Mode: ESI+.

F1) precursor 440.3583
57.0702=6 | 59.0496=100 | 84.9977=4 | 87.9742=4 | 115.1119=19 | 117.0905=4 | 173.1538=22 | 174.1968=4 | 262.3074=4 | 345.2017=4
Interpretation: C22H50NO7+; most likely C22H46O7 as [M+NH4]+. No structure assigned. Likely class: Organooxygen compounds. (p = 0.99). Retention 6.0 min.
Structure candidates for C22H46O7 [M+NH4]+, most likely first: CCCCOCC(C)OCC(C)OCC(C)OCC(C)OCC(C)OCC(C)O, p=0.44; CCCCOC(C)COC(C)COC(C)COC(C)COC(C)COC(C)CO, p=0.14; CC(C)COC(C)COC(C)COC(C)COC(C)COC(C)COC(C)CO, p=0.05; other, p=0.37
Fragment ions: 57.0702 C4H9+; 59.0496 C3H7O+; 115.1119 C7H15O+; 117.0905 C6H13O2+; 173.1538 C10H21O2+

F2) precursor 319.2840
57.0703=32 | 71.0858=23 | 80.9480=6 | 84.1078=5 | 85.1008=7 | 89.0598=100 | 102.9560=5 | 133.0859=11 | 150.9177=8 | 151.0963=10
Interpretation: Level 2: Triethylene Glycol Monododecyl Ether | C18H38O4 | [M+H]+ | CCCCCCCCCCCCOCCOCCOCCO The spectrum does not place double bonds or branches. Retention 7.2 min.
Fragment ions: 57.0703 C4H9+; 71.0858 C5H11+; 85.1008 C6H13+; 151.0963 C6H15O4+

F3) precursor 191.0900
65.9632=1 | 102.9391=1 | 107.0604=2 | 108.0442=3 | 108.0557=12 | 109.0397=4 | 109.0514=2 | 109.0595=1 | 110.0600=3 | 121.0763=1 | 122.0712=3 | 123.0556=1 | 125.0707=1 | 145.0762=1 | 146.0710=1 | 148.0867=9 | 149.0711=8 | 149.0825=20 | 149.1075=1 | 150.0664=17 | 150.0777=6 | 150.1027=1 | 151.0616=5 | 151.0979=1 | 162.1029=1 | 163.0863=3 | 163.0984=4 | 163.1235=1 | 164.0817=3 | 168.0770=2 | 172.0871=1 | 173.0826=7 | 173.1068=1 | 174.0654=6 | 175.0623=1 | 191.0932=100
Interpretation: Ion formula C9H11N4O+; adduct and structure open. (p = 0.91). Retention 11.7 min.
Fragment ions: 107.0604 C6H7N2+ (C3H4N2O lost); 108.0442 C6H6NO+ (C3H5N3 lost); 108.0557 C5H6N3+ (C4H5NO lost); 109.0397 C5H5N2O+ (C4H6N2 lost); 109.0514 C4H5N4+ (C5H6O lost); 110.0600 C6H8NO+ (C3H3N3 lost); 121.0763 C7H9N2+ (C2H2N2O lost); 122.0712 C6H8N3+ (C3H3NO lost); 123.0556 C6H7N2O+ (C3H4N2 lost); 125.0707 C6H9N2O+ (C3H2N2 lost); 146.0710 C8H8N3+ (CH3NO lost); 148.0867 C8H10N3+ (HNCO lost); 149.0711 C8H9N2O+ (CH2N2 lost); 149.0825 C7H9N4+ (C2H2O lost); 150.0664 C7H8N3O+ (C2H3N lost); 151.0616 C6H7N4O+ (C3H4 lost); 163.0984 C8H11N4+ (CO lost); 164.0817 C8H10N3O+ (HCN lost); 173.0826 C9H9N4+ (H2O lost); 174.0654 C9H8N3O+ (NH3 lost); 175.0623 C8H7N4O+ (CH4 lost); 191.0932 precursor

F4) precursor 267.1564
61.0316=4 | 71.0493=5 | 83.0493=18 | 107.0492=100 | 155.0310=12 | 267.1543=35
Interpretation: C13H24NaO4+; most likely C13H24O4 as [M+Na]+. No structure assigned. (p = 0.93). Retention 5.3 min.
Fragment ions: 71.0493 C4H7O+; 83.0493 C5H7O+; 107.0492 C7H7O+; 155.0310 C5H8NaO4+; 267.1543 precursor

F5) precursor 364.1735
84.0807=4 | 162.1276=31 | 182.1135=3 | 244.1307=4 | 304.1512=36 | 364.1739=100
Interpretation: C17H27NNaO6+; most likely C17H27NO6 as [M+Na]+. No structure assigned. (p = 0.97). Retention 4.8 min.
Fragment ions: 84.0807 C5H10N+; 162.1276 C11H16N+; 244.1307 C13H19NNaO2+; 304.1512 C15H23NNaO4+ (C2H4O2 lost); 364.1739 precursor

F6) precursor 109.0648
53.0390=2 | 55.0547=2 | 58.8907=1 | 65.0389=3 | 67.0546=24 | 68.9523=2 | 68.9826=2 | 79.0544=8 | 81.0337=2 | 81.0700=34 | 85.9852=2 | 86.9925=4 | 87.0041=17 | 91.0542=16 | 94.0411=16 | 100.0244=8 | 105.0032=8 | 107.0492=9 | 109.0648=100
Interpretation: Ion formula C7H9O+; adduct and structure open. (p = 1.00). Retention 2.8 min.
Fragment ions: 53.0390 C4H5+ (C3H4O lost); 55.0547 C4H7+ (C3H2O lost); 65.0389 C5H5+ (C2H4O lost); 67.0546 C5H7+ (C2H2O lost); 79.0544 C6H7+ (CH2O lost); 81.0337 C5H5O+ (C2H4 lost); 81.0700 C6H9+ (CO lost); 91.0542 C7H7+ (H2O lost); 94.0411 C6H6O+•; 109.0648 precursor

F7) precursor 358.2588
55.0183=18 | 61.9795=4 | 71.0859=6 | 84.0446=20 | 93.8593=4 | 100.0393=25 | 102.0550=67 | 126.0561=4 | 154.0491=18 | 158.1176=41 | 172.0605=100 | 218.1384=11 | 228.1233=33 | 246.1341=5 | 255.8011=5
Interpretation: C19H36NO5+; most likely C19H35NO5 as [M+H]+. No structure assigned. (p = 0.91). Retention 6.8 min.
Fragment ions: 55.0183 C3H3O+; 71.0859 C5H11+; 84.0446 C4H6NO+; 100.0393 C4H6NO2+; 102.0550 C4H8NO2+; 154.0491 C7H8NO3+; 158.1176 C8H16NO2+; 172.0605 C7H10NO4+; 218.1384 C10H20NO4+; 228.1233 C11H18NO4+; 246.1341 C11H20NO5+

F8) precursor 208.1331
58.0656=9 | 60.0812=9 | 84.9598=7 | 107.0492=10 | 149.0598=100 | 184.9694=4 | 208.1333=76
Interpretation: Ion formula C12H18NO2+; adduct and structure open. (p = 1.00). Retention 0.3 min.
Fragment ions: 58.0656 C3H8N+; 60.0812 C3H10N+; 107.0492 C7H7O+; 149.0598 C9H9O2+ (C3H9N lost); 208.1333 precursor

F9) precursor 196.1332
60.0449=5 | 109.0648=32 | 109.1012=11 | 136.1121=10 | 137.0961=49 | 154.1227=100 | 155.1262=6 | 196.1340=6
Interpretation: Ion formula C11H18NO2+; adduct and structure open. (p = 1.00). Retention 2.8 min.
Fragment ions: 60.0449 C2H6NO+; 109.0648 C7H9O+ (C4H9NO lost); 109.1012 C8H13+ (C3H5NO2 lost); 136.1121 C9H14N+ (C2H4O2 lost); 137.0961 C9H13O+ (C2H5NO lost); 154.1227 C9H16NO+ (C2H2O lost); 196.1340 precursor

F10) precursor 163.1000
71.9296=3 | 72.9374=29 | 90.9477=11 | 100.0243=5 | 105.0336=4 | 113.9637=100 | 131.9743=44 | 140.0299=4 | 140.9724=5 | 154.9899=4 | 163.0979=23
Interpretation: Unassigned. Retention 5.6 min.

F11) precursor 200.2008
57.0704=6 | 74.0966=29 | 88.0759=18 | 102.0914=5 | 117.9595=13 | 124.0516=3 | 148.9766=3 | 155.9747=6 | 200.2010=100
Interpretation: C12H26NO+; most likely C12H25NO as [M+H]+. No structure assigned. (p = 0.95). Retention 6.0 min.
Structure candidates for C12H25NO [M+H]+, most likely first: N,N-diethyloctanamide, CCCCCCCC(=O)N(CC)CC, p=0.09; Dodecanamide, CCCCCCCCCCCC(N)=O, p=0.07; other, p=0.84
Fragment ions: 57.0704 C4H9+; 74.0966 C4H12N+; 88.0759 C4H10NO+; 102.0914 C5H12NO+ (C7H14 lost); 200.2010 precursor

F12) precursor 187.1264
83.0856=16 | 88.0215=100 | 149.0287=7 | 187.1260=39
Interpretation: C9H19N2S+; most likely C9H18N2S as [M+H]+. No structure assigned. (p = 0.92). Retention 4.4 min.
Structure candidates for C9H18N2S [M+H]+, most likely first: 3-cyclohexyl-1,1-dimethylthiourea, CN(C)C(=S)NC1CCCCC1, p=0.05; CSCC(N)=NC1CCCCC1 (in silico), p=0.04; N,4-diethyl-4-methyl-1,3-thiazinan-2-imine, CCN=C1NC(C)(CC)CCS1, p=0.03; other, p=0.88
Fragment ions: 83.0856 C6H11+; 88.0215 C3H6NS+ (C6H13N lost); 187.1260 precursor

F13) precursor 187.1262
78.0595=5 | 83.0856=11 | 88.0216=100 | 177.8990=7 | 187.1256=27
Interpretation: C9H19N2S+; most likely C9H18N2S as [M+H]+. No structure assigned. (p = 0.92). Retention 3.7 min.
Structure candidates for C9H18N2S [M+H]+, most likely first: CSCC(N)=NC1CCCCC1 (in silico), p=0.04; N,4-diethyl-4-methyl-1,3-thiazinan-2-imine, CCN=C1NC(C)(CC)CCS1, p=0.03; 3-butyl-2,3,6,7-tetrahydro-1,4-thiazepin-5-amine, CCCCC1CSCCC(N)=N1, p=0.03; other, p=0.90
Fragment ions: 83.0856 C6H11+; 88.0216 C3H6NS+ (C6H13N lost); 187.1256 precursor

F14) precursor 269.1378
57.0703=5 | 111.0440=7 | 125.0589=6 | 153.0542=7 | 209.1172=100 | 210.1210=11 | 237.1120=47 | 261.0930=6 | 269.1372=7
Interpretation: C14H21O5+; most likely C14H20O5 as [M+H]+. No structure assigned. (p = 0.96). Retention 6.0 min.
Structure candidates for C14H20O5 [M+H]+, most likely first: methyl 5-(4,4-dimethyl-2,6-dioxocyclohexyl)-5-oxopentanoate, COC(=O)CCCC(=O)C1C(=O)CC(C)(C)CC1=O, p=0.17; COC(=O)CC1CCOC(=O)C12CC(C)(C)CC2=O, p=0.12; COC(=O)CCC(O)=C1C(=O)CC(C)(C)C(C)C1=O (in silico), p=0.04; other, p=0.67
Fragment ions: 57.0703 C4H9+; 111.0440 C6H7O2+; 125.0589 C7H9O2+; 153.0542 C8H9O3+; 209.1172 C12H17O3+ (C2H4O2 lost); 237.1120 C13H17O4+ (CH4O lost); 269.1372 precursor

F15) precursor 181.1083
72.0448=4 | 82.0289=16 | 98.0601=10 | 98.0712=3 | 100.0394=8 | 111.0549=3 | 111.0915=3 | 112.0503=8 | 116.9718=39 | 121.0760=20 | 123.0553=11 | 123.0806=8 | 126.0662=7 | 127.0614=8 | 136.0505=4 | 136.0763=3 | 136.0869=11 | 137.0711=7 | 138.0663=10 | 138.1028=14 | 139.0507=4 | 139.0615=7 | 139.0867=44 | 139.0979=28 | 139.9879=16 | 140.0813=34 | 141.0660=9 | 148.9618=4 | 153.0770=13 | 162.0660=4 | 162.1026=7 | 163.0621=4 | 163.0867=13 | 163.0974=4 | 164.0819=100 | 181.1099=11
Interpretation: Ion formula C8H13N4O+; adduct and structure open. (p = 0.98). Retention 11.7 min.
Fragment ions: 82.0289 C4H4NO+ (C4H9N3 lost); 98.0601 C5H8NO+ (C3H5N3 lost); 112.0503 C4H6N3O+ (C4H7N lost); 121.0760 C7H9N2+ (CH4N2O lost); 123.0553 C6H7N2O+ (C2H6N2 lost); 126.0662 C5H8N3O+ (C3H5N lost); 127.0614 C4H7N4O+ (C4H6 lost); 136.0869 C7H10N3+ (CH3NO lost); 137.0711 C7H9N2O+ (CH4N2 lost); 138.0663 C6H8N3O+ (C2H5N lost); 138.1028 C7H12N3+ (HNCO lost); 139.0615 C5H7N4O+ (C3H6 lost); 139.0867 C7H11N2O+ (CH2N2 lost); 139.0979 C6H11N4+ (C2H2O lost); 140.0813 C6H10N3O+ (C2H3N lost); 153.0770 C6H9N4O+ (C2H4 lost); 163.0974 C8H11N4+ (H2O lost); 164.0819 C8H10N3O+ (NH3 lost); 181.1099 precursor

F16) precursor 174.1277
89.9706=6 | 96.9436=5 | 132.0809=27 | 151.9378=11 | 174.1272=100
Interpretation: C12H16N+; most likely C12H15N as [M+H]+. No structure assigned. (p = 0.97). Retention 3.3 min.
Fragment ions: 132.0809 C9H10N+ (C3H6 lost); 174.1272 precursor

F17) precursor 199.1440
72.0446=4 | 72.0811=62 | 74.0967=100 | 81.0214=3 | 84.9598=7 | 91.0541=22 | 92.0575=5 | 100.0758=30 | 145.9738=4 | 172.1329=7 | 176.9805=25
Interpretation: Ion formula C10H19N2O2+; adduct and structure open. (p = 0.92). Retention 2.7 min.
Fragment ions: 72.0811 C4H10N+; 74.0967 C4H12N+; 91.0541 C7H7+; 100.0758 C5H10NO+ (C5H9NO lost); 172.1329 C9H18NO2+ (HCN lost)

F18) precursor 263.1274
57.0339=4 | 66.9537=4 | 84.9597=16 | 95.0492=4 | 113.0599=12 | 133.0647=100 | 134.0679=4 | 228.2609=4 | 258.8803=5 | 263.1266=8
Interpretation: Ion formula C15H19O4+; adduct and structure open. (p = 1.00). Retention 5.9 min.
Fragment ions: 57.0339 C3H5O+; 95.0492 C6H7O+; 113.0599 C6H9O2+; 133.0647 C9H9O+; 263.1266 precursor

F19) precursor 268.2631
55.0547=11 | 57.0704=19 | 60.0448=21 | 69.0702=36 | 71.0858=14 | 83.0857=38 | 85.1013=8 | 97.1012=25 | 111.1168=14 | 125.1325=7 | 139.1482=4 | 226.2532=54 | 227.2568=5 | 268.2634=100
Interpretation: Best ion formula, uncertain: C17H34NO+. (p = 0.88). Retention 11.9 min.
Fragment ions: 55.0547 C4H7+; 57.0704 C4H9+; 60.0448 C2H6NO+; 69.0702 C5H9+; 71.0858 C5H11+; 83.0857 C6H11+; 85.1013 C6H13+; 97.1012 C7H13+; 111.1168 C8H15+; 125.1325 C9H17+; 139.1482 C10H19+; 226.2532 C15H32N+ (C2H2O lost); 268.2634 precursor

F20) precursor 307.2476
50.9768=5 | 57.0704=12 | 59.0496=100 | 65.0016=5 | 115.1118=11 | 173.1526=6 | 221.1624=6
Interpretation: C16H35O5+; most likely C16H34O5 as [M+H]+. No structure assigned. (p = 0.99). Retention 5.2 min.
Structure candidates for C16H34O5 [M+H]+, most likely first: CCCCOCC(C)OCC(C)OCC(C)OCC(C)O, p=0.30; 3-[3-[3-(3-butoxypropoxy)propoxy]propoxy]propan-1-ol, CCCCOCCCOCCCOCCCOCCCO, p=0.24; 2-[2-[2-(2-butoxypropoxy)propoxy]propoxy]propan-1-ol, CCCCOC(C)COC(C)COC(C)COC(C)CO, p=0.05; other, p=0.41
Fragment ions: 57.0704 C4H9+; 59.0496 C3H7O+; 65.0016 C4HO+; 115.1118 C7H15O+

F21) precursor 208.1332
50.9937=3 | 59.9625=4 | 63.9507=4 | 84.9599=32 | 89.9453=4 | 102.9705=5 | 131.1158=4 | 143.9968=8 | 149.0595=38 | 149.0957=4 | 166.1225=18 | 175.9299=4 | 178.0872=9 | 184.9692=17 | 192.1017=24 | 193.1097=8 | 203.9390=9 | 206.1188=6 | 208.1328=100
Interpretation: Ion formula C12H18NO2+; adduct and structure open. (p = 0.97). Retention 3.2 min.
Fragment ions: 149.0595 C9H9O2+ (C3H9N lost); 149.0957 C10H13O+ (C2H5NO lost); 166.1225 C10H16NO+ (C2H2O lost); 178.0872 C10H12NO2+ (C2H6 lost); 192.1017 C11H14NO2+ (CH4 lost); 193.1097 C11H15NO2+•; 208.1328 precursor

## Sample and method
MS platform: Q Exactive
Run type: blank
Title: SEED - Saliva Dataset
